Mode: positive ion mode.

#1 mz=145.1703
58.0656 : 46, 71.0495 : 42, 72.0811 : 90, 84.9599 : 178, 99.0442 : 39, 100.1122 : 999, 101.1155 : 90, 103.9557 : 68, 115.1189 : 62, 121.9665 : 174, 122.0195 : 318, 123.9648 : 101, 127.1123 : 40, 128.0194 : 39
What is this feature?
C8H21N2+; most likely C8H20N2 as [M+H]+. No structure assigned. Class: Organonitrogen compounds. It comes off at 2.4 min.
Peak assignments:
  58.0656 C3H8N+ (loss of C5H13N)
  72.0811 C4H10N+ (loss of C4H11N)
  100.1122 C6H14N+ (loss of C2H7N)
Candidates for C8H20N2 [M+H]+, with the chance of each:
  N,N'-diethylbutane-1,4-diamine, CCNCCCCNCC (0.22)
  something else (0.78)

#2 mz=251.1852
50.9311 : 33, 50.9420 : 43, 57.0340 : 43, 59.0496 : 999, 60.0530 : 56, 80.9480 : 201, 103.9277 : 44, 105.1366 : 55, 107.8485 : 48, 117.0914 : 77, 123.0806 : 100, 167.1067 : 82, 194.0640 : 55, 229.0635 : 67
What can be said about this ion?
C12H27O5+; most likely C12H26O5 as [M+H]+. No structure assigned. Class: Organooxygen compounds. It comes off at 2.8 min.
Peak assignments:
  57.0340 C3H5O+ (loss of C9H22O4)
  59.0496 C3H7O+ (loss of C9H20O4)
  117.0914 C6H13O2+ (loss of C6H14O3)
  123.0806 C8H11O+ (loss of C4H16O4)
  167.1067 C10H15O2+ (loss of C2H12O3)
Candidates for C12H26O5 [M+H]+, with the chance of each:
  Tetrapropylene glycol, CC(O)COC(C)COC(C)COC(C)CO (0.52)
  CC(O)COC(C)COCC(C)OCC(C)O (0.05)
  1-[2-[2-(2-hydroxypropoxy)propoxy]propoxy]propan-2-ol, CC(O)COCC(C)OCC(C)OCC(C)O (0.05)
  CC(O)COCC(C)OC(C)COCC(C)O (0.05)
  something else (0.33)

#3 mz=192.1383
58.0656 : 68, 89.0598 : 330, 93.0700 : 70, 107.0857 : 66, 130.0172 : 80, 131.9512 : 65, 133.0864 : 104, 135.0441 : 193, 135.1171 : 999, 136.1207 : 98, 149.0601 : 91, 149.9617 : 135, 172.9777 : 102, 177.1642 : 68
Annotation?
The ion is C12H18NO+. Possibly formed in the source. It comes off at 3.0 min.
Peak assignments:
  58.0656 C3H8N+ (loss of C9H10O)
  93.0700 C7H9+ (loss of C5H9NO)
  107.0857 C8H11+ (loss of C4H7NO)
  135.1171 C10H15+ (loss of C2H3NO)

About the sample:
Mass spectrometer: Q Exactive
Study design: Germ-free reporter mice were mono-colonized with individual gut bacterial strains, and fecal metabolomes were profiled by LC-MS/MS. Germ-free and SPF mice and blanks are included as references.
Run type: blank
Project: Mono-Colonized GF Reporter Mice
Repository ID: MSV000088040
